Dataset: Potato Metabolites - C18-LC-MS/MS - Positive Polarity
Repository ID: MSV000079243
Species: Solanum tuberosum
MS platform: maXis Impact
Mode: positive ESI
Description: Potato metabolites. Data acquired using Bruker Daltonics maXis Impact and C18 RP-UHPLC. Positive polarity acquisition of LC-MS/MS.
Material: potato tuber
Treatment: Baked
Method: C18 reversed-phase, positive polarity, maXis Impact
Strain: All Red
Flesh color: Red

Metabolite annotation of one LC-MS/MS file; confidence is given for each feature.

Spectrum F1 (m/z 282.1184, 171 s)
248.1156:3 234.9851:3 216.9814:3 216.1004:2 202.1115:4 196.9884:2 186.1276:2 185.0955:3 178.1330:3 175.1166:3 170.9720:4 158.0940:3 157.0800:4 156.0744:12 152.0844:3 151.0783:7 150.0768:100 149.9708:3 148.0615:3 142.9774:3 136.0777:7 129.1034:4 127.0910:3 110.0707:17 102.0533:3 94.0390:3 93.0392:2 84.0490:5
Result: Ion formula C11H16N5O4+; adduct and structure open. Likely class: Purine nucleosides.
Fragment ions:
- 110.0707 = C5H8N3+ loss of C6H8N2O4

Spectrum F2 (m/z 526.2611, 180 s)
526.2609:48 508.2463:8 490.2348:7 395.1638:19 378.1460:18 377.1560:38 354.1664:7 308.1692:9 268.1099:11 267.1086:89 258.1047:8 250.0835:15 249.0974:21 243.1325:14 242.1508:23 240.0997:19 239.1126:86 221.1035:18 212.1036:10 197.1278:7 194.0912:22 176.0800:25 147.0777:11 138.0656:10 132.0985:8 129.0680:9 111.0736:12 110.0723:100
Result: Ion C22H36N7O8+, likely [M+H]+ of C22H35N7O8; structure open. Likely class: Polypeptides.
Fragment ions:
- 526.2609 = precursor
- 377.1560 = C16H21N6O5+ loss of C6H15NO3
- 354.1664 = C16H24N3O6+ loss of C6H12N4O2
- 242.1508 = C11H20N3O3+
- 212.1036 = C9H14N3O3+
- 197.1278 = C10H17N2O2+
- 147.0777 = C5H11N2O3+
- 138.0656 = C6H8N3O+
- 110.0723 = C5H8N3+
Ranked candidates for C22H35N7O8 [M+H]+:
- 0.09 CC(C)CC(NC(=O)C(CCC(N)=O)NC(=O)C(CCC(=O)O)NC(=O)C(N)Cc1cnc[nH]1)C(=O)O (in silico)
- 0.05 CCC(C)C(NC(=O)C(CCC(N)=O)NC(=O)C(CCC(=O)O)NC(=O)C(N)Cc1cnc[nH]1)C(=O)O (in silico)
- 0.86 none of these

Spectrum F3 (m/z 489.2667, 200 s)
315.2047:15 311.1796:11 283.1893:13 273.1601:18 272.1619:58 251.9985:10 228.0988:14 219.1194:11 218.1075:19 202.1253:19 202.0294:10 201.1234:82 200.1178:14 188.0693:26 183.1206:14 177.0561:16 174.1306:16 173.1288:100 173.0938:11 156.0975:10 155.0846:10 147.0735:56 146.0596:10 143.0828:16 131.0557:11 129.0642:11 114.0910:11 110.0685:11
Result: Not annotated.

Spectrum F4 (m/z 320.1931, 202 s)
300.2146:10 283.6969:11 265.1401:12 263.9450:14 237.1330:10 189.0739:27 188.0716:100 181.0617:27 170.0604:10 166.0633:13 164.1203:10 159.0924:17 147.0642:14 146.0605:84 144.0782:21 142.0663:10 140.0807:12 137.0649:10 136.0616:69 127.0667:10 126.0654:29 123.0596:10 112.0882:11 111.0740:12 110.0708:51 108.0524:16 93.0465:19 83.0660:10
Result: No annotation.

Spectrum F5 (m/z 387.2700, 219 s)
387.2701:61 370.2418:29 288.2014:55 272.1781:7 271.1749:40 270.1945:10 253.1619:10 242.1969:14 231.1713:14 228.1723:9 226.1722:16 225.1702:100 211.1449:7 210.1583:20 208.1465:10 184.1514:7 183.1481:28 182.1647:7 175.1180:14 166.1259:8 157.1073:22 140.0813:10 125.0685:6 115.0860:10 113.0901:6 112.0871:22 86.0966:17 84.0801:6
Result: Ion C17H35N6O4+, likely [M+H]+ of C17H34N6O4; structure open.
Fragment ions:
- 387.2701 = precursor
- 288.2014 = C12H26N5O3+ loss of C5H9NO
- 271.1749 = C12H23N4O3+ loss of C5H12N2O
- 253.1619 = C7H21N6O4+ loss of C10H14
- 242.1969 = C11H24N5O+ loss of C6H11NO3
- 231.1713 = C11H23N2O3+ loss of C6H12N4O
- 225.1702 = C11H21N4O+ loss of C6H14N2O3
- 211.1449 = C11H19N2O2+ loss of C6H16N4O2
- 210.1583 = C9H18N6+•
- 208.1465 = C13H20O2+•
- 182.1647 = C10H20N3+
- 175.1180 = C6H15N4O2+
- 140.0813 = C6H10N3O+
- 115.0860 = C5H11N2O+
- 112.0871 = C5H10N3+
- 86.0966 = C5H12N+
- 84.0801 = C5H10N+

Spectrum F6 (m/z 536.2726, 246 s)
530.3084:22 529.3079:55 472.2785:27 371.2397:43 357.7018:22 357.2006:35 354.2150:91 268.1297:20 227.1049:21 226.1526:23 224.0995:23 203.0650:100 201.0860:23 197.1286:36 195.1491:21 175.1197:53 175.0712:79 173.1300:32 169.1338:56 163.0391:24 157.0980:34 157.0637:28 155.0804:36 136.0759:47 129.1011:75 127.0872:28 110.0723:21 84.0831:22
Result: Ion formula C28H39N3NaO6+; adduct and structure open. This ion alone may not settle the call.
Fragment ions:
- 354.2150 = C19H29N3NaO2+ loss of C9H10O4
- 227.1049 = C13H16NaO2+
- 226.1526 = C9H21N3NaO2+
- 224.0995 = C8H15N3NaO3+
- 197.1286 = C10H17N2O2+
- 195.1491 = C11H19N2O+
- 175.1197 = C9H16N2Na+
- 175.0712 = C6H11N2O4+
- 169.1338 = C9H17N2O+
- 163.0391 = C9H7O3+
- 155.0804 = C5H12N2NaO2+
- 136.0759 = C8H10NO+
- 127.0872 = C6H11N2O+
- 110.0723 = C5H8N3+

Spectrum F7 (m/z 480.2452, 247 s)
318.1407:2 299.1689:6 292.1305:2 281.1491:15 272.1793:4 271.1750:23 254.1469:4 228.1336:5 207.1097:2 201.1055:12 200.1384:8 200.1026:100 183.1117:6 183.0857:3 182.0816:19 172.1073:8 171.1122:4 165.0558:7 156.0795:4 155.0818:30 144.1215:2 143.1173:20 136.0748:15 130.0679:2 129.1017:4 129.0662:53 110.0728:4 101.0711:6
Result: Ion C22H34N5O7+, likely [M+H]+ of C22H33N5O7; structure open. Likely class: Polypeptides.
Fragment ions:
- 281.1491 = C14H21N2O4+ loss of C8H13N3O3
- 271.1750 = C12H23N4O3+
- 254.1469 = C7H20N5O5+
- 228.1336 = C10H18N3O3+
- 200.1384 = C9H18N3O2+
- 200.1026 = C8H14N3O3+
- 182.0816 = C9H12NO3+
- 172.1073 = C7H14N3O2+
- 165.0558 = C9H9O3+
- 155.0818 = C7H11N2O2+
- 143.1173 = C7H15N2O+
- 129.0662 = C5H9N2O2+
- 101.0711 = C4H9N2O+
Ranked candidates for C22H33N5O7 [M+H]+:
- 0.13 CC(N)C(=O)NCC(=O)NC(C)C(=O)NC(C(=O)NC(Cc1ccc(O)cc1)C(=O)O)C(C)C (in silico)
- 0.04 CC(NC(=O)C(N)CCC(N)=O)C(=O)NC(C(=O)NC(Cc1ccc(O)cc1)C(=O)O)C(C)C (in silico)
- 0.83 none of these

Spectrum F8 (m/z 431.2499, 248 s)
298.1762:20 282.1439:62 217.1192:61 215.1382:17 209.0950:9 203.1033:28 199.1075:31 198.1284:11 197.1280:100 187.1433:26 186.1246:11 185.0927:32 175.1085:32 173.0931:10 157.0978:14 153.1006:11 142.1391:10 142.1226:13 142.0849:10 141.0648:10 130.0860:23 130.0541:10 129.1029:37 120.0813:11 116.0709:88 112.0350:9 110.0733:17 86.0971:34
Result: Ion C19H35N4O7+, likely [M+H]+ of C19H34N4O7; structure open.
Fragment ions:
- 298.1762 = C14H24N3O4+ loss of C5H11NO3
- 282.1439 = C13H20N3O4+ loss of C6H15NO3
- 217.1192 = C9H17N2O4+
- 215.1382 = C10H19N2O3+
- 203.1033 = C8H15N2O4+
- 199.1075 = C9H15N2O3+
- 197.1280 = C10H17N2O2+
- 187.1433 = C9H19N2O2+
- 186.1246 = C8H16N3O2+
- 185.0927 = C8H13N2O3+
- 175.1085 = C7H15N2O3+
- 173.0931 = C7H13N2O3+
- 157.0978 = C7H13N2O2+
- 142.1226 = C8H16NO+
- 141.0648 = C6H9N2O2+
- 130.0860 = C6H12NO2+
- 116.0709 = C5H10NO2+
- 86.0971 = C5H12N+
Ranked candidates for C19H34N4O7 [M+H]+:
- 0.07 CC(C)CC(N)C(=O)NC(C(=O)NC(C(=O)N1CCCC1C(=O)O)C(C)O)C(C)O (in silico)
- 0.04 CCC(C)C(N)C(=O)NC(C(=O)NC(C(=O)N1CCCC1C(=O)O)C(C)O)C(C)O (in silico)
- 0.89 none of these

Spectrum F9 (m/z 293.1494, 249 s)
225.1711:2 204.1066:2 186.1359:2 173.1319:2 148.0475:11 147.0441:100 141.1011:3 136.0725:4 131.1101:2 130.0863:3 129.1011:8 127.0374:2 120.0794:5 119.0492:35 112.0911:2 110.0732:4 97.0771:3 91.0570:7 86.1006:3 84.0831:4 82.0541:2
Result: Ion C15H21N2O4+, likely [M+H]+ of C15H20N2O4; structure open. Likely class: Cinnamic acids and derivatives.
Fragment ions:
- 147.0441 = C9H7O2+ loss of C6H14N2O2
- 119.0492 = C8H7O+ loss of C7H14N2O3
Ranked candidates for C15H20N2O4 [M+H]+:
- 0.14 NC(CCCCNC(=O)C=Cc1ccc(O)cc1)C(=O)O (in silico)
- 0.86 none of these

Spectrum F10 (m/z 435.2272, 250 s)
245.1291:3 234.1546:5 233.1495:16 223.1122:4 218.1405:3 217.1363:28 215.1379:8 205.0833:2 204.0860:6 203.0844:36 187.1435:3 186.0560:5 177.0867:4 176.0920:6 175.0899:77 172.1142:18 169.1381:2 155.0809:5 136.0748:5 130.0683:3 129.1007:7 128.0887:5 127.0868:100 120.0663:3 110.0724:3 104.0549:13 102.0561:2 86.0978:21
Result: Ion C18H35N4O6S+, likely [M+H]+ of C18H34N4O6S; structure open. Likely class: Polypeptides.
Fragment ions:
- 233.1495 = C10H21N2O4+
- 217.1363 = C10H21N2OS+
- 215.1379 = C10H19N2O3+
- 186.0560 = C11H8NO2+
- 175.0899 = C7H15N2OS+
- 155.0809 = C7H11N2O2+
- 127.0868 = C6H11N2O+
Ranked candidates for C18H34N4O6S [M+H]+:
- 0.09 CSCCC(NC(=O)C(C)N)C(=O)NC(CC(C)C)C(=O)NC(C(=O)O)C(C)O (in silico)
- 0.04 CCC(C)C(NC(=O)C(CCSC)NC(=O)C(C)N)C(=O)NC(C(=O)O)C(C)O (in silico)
- 0.87 none of these

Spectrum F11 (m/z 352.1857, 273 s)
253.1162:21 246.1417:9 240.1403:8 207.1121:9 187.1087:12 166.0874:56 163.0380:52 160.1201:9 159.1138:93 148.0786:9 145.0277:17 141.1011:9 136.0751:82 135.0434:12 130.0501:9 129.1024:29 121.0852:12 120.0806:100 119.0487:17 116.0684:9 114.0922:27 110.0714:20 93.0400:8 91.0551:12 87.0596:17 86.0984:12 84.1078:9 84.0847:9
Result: Ion C17H26N3O5+, likely [M+H]+ of C17H25N3O5; structure open.
Fragment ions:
- 240.1403 = C16H18NO+ loss of CH8N2O4
- 207.1121 = C11H15N2O2+ loss of C6H11NO3
- 187.1087 = C8H15N2O3+ loss of C9H11NO2
- 166.0874 = C9H12NO2+ loss of C8H14N2O3
- 159.1138 = C7H15N2O2+ loss of C10H11NO3
- 145.0277 = C9H5O2+
- 136.0751 = C8H10NO+
- 135.0434 = C8H7O2+
- 130.0501 = C5H8NO3+
- 119.0487 = C8H7O+
- 114.0922 = C6H12NO+
- 110.0714 = C5H8N3+
- 91.0551 = C7H7+

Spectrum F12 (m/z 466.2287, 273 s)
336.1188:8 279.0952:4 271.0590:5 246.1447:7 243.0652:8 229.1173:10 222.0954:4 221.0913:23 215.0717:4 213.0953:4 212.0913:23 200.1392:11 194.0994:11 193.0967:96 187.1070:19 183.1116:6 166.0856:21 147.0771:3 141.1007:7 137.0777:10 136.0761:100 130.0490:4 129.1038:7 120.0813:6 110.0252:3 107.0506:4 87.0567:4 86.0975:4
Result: Ion C21H32N5O7+, likely [M+H]+ of C21H31N5O7; structure open. Likely class: Polypeptides.
Fragment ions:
- 336.1188 = C15H18N3O6+ loss of C6H14N2O
- 279.0952 = C8H15N4O7+ loss of C13H17N
- 246.1447 = C10H20N3O4+
- 221.0913 = C11H13N2O3+
- 212.0913 = C10H14NO4+
- 200.1392 = C9H18N3O2+
- 193.0967 = C10H13N2O2+
- 187.1070 = C8H15N2O3+
- 166.0856 = C9H12NO2+
- 136.0761 = C8H10NO+
Ranked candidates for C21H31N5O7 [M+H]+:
- 0.08 CC(C)CC(NC(=O)C(CC(N)=O)NC(=O)C(Cc1ccc(O)cc1)NC(=O)CN)C(=O)O (in silico)
- 0.03 CCC(C)C(NC(=O)C(CC(N)=O)NC(=O)C(Cc1ccc(O)cc1)NC(=O)CN)C(=O)O (in silico)
- 0.89 none of these

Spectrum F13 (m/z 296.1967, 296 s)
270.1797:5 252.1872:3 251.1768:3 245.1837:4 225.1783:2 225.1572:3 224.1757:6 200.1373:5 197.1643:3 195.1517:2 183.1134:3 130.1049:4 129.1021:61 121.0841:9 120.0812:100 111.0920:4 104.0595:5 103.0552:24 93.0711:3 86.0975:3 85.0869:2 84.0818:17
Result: Best ion formula, uncertain: C15H26N3O3+. This ion alone may not settle the call.
Fragment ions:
- 270.1797 = C13H24N3O3+ loss of C2H2
- 224.1757 = C12H22N3O+ loss of C3H4O2
- 103.0552 = C8H7+ loss of C7H19N3O3
- 84.0818 = C5H10N+

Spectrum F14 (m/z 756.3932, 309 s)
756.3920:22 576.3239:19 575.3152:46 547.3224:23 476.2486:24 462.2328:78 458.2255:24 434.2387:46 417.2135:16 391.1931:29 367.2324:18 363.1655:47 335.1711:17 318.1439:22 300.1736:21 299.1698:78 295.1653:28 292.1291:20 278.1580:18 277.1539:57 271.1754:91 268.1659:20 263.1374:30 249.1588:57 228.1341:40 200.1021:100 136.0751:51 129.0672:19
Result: Ion C37H54N7O10+, likely [M+H]+ of C37H53N7O10; structure open. Likely class: Carboxylic acids and derivatives.
Fragment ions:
- 756.3920 = precursor
- 576.3239 = C25H46N5O10+ loss of C12H8N2
- 318.1439 = C16H20N3O4+
- 277.1539 = C15H21N2O3+
- 268.1659 = C13H22N3O3+
- 228.1341 = C10H18N3O3+
- 200.1021 = C8H14N3O3+
- 136.0751 = C8H10NO+
- 129.0672 = C5H9N2O2+

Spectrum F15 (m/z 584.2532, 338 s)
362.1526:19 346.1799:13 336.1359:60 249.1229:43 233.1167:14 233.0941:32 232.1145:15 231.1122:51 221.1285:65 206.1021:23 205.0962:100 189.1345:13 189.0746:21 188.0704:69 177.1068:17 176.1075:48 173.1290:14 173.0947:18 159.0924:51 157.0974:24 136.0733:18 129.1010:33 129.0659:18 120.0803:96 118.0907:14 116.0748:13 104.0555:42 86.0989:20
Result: Ion C29H38N5O6S+, likely [M+H]+ of C29H37N5O6S; structure open. Likely class: Polypeptides.
Fragment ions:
- 249.1229 = C13H17N2O3+
- 231.1122 = C13H15N2O2+
- 221.1285 = C12H17N2O2+
- 189.1345 = C7H17N4O2+
- 188.0704 = C11H10NO2+
- 177.1068 = C7H17N2OS+
- 176.1075 = C11H14NO+
- 173.1290 = C8H17N2O2+
- 173.0947 = C10H11N3+•
- 159.0924 = C10H11N2+
- 157.0974 = C7H13N2O2+
- 129.0659 = C5H9N2O2+
Ranked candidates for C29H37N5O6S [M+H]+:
- 0.20 CSCCC(NC(=O)C(NC(=O)C(N)Cc1ccccc1)C(C)O)C(=O)NC(Cc1c[nH]c2ccccc12)C(=O)O (in silico)
- 0.80 none of these

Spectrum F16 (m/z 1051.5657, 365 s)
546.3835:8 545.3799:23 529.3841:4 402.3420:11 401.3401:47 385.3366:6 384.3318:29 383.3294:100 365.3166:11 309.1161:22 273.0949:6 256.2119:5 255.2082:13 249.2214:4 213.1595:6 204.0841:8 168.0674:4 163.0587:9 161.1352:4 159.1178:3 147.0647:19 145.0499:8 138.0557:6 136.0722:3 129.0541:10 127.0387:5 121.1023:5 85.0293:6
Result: Ion formula C51H87O22+; adduct and structure open. Likely class: Steroids and steroid derivatives.
Fragment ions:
- 401.3401 = C27H45O2+
- 383.3294 = C27H43O+
- 309.1161 = C12H21O9+
- 249.2214 = C17H29O+
- 147.0647 = C6H11O4+
- 145.0499 = C6H9O4+
- 129.0541 = C6H9O3+
- 127.0387 = C6H7O3+
- 121.1023 = C9H13+
- 85.0293 = C4H5O2+

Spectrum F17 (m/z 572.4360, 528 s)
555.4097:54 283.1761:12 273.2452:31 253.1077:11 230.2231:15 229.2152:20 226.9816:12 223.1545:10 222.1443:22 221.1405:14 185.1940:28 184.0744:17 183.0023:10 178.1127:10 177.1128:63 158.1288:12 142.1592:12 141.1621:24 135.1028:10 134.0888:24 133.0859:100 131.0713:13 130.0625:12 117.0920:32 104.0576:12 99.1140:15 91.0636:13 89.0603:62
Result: Ion formula C28H62NO10+; adduct and structure open. Likely class: Organooxygen compounds.
Fragment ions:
- 555.4097 = C28H59O10+ loss of NH3
- 283.1761 = C12H27O7+
- 273.2452 = C19H31N+•
- 253.1077 = C13H17O5+
- 229.2152 = C14H29O2+
- 223.1545 = C10H23O5+
- 221.1405 = C13H19NO2+•
- 184.0744 = C9H12O4+•
- 177.1128 = C8H17O4+
- 135.1028 = C6H15O3+
- 133.0859 = C6H13O3+
- 131.0713 = C6H11O3+
- 117.0920 = C6H13O2+
- 89.0603 = C4H9O2+
